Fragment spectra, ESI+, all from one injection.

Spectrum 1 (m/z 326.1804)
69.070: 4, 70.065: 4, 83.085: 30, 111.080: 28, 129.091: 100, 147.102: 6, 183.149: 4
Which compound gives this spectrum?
C13H28NO8+; most likely C13H24O8 as [M+NH4]+. No structure assigned. Likely class: Fatty Acyls. Confidence 0.98. Observed at 3.6 min.

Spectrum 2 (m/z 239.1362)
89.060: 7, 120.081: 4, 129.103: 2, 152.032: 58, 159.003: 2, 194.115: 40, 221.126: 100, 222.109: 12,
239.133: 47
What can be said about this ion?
C10H20N2NaO3+; most likely C10H20N2O3 as [M+Na]+. No structure assigned. Likely class: Carboxylic acids and derivatives. Confidence 0.99. Observed at 3.7 min.
Ranked candidates for C10H20N2O3 [M+Na]+: 5-amino-5-oxo-2-(pentylamino)pentanoic acid, CCCCCNC(CCC(N)=O)C(=O)O, p=0.05; 5-amino-2-(3-methylbutylamino)-5-oxopentanoic acid, CC(C)CCNC(CCC(N)=O)C(=O)O, p=0.03; 5-amino-5-oxo-2-(pentan-2-ylamino)pentanoic acid, CCCC(C)NC(CCC(N)=O)C(=O)O, p=0.03; something else, p=0.89

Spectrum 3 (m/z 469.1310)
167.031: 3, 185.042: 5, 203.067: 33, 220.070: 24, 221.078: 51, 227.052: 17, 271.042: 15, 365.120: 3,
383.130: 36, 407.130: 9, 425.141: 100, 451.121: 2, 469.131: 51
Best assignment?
Assigned ions: 425.141 C18H26NaO10+, 383.130 C16H24NaO9+, 221.078 C10H14NaO4+. C19H26NaO12+; most likely C19H26O12 as [M+Na]+. No structure assigned. Confidence 0.97. Observed at 3.9 min.

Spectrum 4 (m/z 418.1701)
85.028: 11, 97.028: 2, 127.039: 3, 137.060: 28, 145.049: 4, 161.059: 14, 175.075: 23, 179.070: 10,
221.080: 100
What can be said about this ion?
C18H28NO10+; most likely C18H24O10 as [M+NH4]+. No structure assigned. Confidence 0.99. Observed at 3.9 min.

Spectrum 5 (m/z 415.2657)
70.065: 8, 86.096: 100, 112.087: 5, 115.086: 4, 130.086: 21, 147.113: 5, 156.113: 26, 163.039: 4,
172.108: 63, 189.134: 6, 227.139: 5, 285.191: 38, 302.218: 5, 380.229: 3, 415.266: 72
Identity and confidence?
C18H35N6O5+; most likely C18H34N6O5 as [M+H]+. No structure assigned. Likely class: Polypeptides. Confidence 0.97. Observed at 4.0 min.

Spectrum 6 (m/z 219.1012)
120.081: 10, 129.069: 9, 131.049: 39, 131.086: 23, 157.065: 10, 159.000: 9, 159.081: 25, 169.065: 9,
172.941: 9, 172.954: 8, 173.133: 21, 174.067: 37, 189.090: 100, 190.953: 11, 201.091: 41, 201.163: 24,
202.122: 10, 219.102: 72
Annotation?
Composition C13H15O3+; not identified further. Confidence 1.00. Observed at 4.0 min.

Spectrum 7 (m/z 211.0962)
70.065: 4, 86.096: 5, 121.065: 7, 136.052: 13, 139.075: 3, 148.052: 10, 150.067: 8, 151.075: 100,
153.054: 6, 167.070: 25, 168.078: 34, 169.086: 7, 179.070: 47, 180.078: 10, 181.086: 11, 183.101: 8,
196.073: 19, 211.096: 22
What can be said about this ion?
Assigned ions: 181.086 C10H13O3+, 179.070 C10H11O3+, 167.070 C9H11O3+, 151.075 C9H11O2+. Composition C11H15O4+; not identified further. Confidence 1.00. Observed at 4.1 min.

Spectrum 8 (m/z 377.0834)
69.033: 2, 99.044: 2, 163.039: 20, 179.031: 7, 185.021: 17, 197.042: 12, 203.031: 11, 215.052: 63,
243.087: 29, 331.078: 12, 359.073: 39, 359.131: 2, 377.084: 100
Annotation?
Peaks explained: 359.073 C16H16NaO8+, 215.052 C7H12NaO6+, 163.039 C9H7O3+. Composition C16H18NaO9+; not identified further. Likely class: Organooxygen compounds. May be an in-source fragment. Confidence 1.00. Observed at 4.2 min.

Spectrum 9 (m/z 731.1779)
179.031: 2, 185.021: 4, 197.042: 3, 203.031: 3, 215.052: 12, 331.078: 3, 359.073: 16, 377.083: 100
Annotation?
Fragment formulas: 377.083 C16H18NaO9+, 359.073 C16H16NaO8+, 215.052 C7H12NaO6+. Composition C32H36NaO18+; not identified further. Likely class: Organooxygen compounds. Confidence 0.98. Observed at 4.2 min.

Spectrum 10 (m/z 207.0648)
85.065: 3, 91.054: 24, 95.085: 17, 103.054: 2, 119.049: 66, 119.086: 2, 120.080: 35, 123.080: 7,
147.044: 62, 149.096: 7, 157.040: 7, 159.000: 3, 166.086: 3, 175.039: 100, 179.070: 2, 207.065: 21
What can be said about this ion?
The ion is best explained as C11H11O4+. Observed at 4.2 min.

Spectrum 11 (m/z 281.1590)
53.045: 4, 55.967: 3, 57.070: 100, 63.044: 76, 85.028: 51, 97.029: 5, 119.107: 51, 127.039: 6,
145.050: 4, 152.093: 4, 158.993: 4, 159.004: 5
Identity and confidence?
C12H25O7+; most likely C12H24O7 as [M+H]+. No structure assigned. Likely class: Organooxygen compounds. Confidence 0.99. Observed at 4.2 min.
Ranked candidates for C12H24O7 [M+H]+: 2-(2-butoxyethoxy)-6-(hydroxymethyl)oxane-3,4,5-triol, CCCCOCCOC1OC(CO)C(O)C(O)C1O (in silico), p=0.22; something else, p=0.78

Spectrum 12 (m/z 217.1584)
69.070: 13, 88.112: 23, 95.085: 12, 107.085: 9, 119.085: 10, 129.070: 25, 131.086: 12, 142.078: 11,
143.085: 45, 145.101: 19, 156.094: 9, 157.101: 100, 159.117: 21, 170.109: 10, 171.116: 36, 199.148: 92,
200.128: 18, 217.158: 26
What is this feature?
Main product ions: 199.148 C15H19+, 171.116 C13H15+, 159.117 C12H15+, 157.101 C12H13+, 143.085 C11H11+, 129.070 C10H9+. Composition C15H21O+; not identified further. Likely class: Prenol lipids. Confidence 1.00. Observed at 4.2 min.

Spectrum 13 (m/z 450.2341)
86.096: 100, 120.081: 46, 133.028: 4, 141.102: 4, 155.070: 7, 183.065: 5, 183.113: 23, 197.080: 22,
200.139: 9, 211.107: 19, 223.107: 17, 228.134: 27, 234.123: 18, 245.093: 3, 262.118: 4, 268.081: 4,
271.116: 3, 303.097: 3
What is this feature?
C21H32N5O6+; most likely C21H31N5O6 as [M+H]+. No structure assigned. Likely class: Polypeptides. Confidence 0.97. Observed at 4.3 min.
Ranked candidates for C21H31N5O6 [M+H]+: CC(C)CC(N)C(=O)NC(CC(N)=O)C(=O)NC(Cc1ccccc1)C(=O)NCC(=O)O (in silico), p=0.21; something else, p=0.79

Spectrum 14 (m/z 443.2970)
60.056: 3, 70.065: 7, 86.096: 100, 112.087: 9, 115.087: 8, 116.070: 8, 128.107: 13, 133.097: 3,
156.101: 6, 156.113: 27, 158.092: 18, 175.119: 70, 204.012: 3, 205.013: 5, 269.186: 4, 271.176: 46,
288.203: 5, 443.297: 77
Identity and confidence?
C20H39N6O5+; most likely C20H38N6O5 as [M+H]+. No structure assigned. Confidence 0.98. Observed at 4.4 min.
Ranked candidates for C20H38N6O5 [M+H]+: Leupeptin acid, CC(=O)NC(CC(C)C)C(=O)NC(CC(C)C)C(=O)NC(CCCN=C(N)N)C(=O)O, p=0.30; something else, p=0.70

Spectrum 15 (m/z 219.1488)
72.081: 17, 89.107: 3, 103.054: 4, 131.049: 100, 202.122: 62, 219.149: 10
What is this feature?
Composition C13H19N2O+; not identified further. Likely class: Cinnamic acids and derivatives. May be an in-source fragment. Confidence 1.00. Observed at 4.4 min.

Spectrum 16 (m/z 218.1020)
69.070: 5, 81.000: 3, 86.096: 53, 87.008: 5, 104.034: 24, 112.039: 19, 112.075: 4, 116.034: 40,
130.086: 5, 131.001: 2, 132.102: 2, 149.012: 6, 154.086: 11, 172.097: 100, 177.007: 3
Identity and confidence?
C9H16NO5+; most likely C9H15NO5 as [M+H]+. No structure assigned. Likely class: Carboxylic acids and derivatives. Confidence 1.00. Observed at 4.4 min.
Ranked candidates for C9H15NO5 [M+H]+: 2-[(2-carboxyacetyl)amino]-4-methylpentanoic acid, CC(C)CC(NC(=O)CC(=O)O)C(=O)O (in silico), p=0.20; something else, p=0.80

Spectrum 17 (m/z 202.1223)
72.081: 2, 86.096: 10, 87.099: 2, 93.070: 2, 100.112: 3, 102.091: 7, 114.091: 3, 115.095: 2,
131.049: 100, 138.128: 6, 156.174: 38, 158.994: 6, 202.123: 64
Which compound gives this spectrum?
Composition C13H16NO+; not identified further. Confidence 1.00. Observed at 4.4 min.
Ranked candidates for C13H15NO [M+H]+: N-but-3-enyl-3-phenylprop-2-enamide, C=CCCNC(=O)C=Cc1ccccc1, p=0.17; N-(2-methylprop-2-enyl)-3-phenylprop-2-enamide, C=C(C)CNC(=O)C=Cc1ccccc1, p=0.06; 1-Cinnamoylpyrrolidine, O=C(C=Cc1ccccc1)N1CCCC1, p=0.05; something else, p=0.72

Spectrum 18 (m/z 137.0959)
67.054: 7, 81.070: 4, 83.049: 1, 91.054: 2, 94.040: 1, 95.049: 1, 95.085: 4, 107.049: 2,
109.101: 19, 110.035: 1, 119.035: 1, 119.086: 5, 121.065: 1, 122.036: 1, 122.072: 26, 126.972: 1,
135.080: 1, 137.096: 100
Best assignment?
Composition C9H13O+; not identified further. Confidence 1.00. Observed at 4.5 min.

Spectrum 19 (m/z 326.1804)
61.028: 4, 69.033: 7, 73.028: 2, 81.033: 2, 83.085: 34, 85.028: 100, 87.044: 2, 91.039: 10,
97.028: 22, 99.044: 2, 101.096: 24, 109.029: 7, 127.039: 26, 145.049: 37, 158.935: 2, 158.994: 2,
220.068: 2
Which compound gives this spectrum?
Assigned ions: 145.049 C6H9O4+, 85.028 C4H5O2+, 83.085 C6H11+. C13H28NO8+; most likely C13H24O8 as [M+NH4]+. No structure assigned. Likely class: Fatty Acyls. Confidence 0.97. Observed at 4.5 min.

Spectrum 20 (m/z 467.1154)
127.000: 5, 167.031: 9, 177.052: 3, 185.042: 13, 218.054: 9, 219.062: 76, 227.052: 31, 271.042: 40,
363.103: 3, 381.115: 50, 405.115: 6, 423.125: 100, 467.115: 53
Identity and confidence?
Main product ions: 423.125 C18H24NaO10+, 381.115 C16H22NaO9+, 271.042 C9H12NaO8+, 219.062 C10H12NaO4+. C19H24NaO12+; most likely C19H24O12 as [M+Na]+. No structure assigned. Likely class: Organooxygen compounds. Confidence 0.96. Observed at 4.5 min.

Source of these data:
Species: Nicotiana benthamiana
Mass spectrometer: Q Exactive
Sample metadata: genotype: transient expression of PmSPS1 and KOMT1
Study: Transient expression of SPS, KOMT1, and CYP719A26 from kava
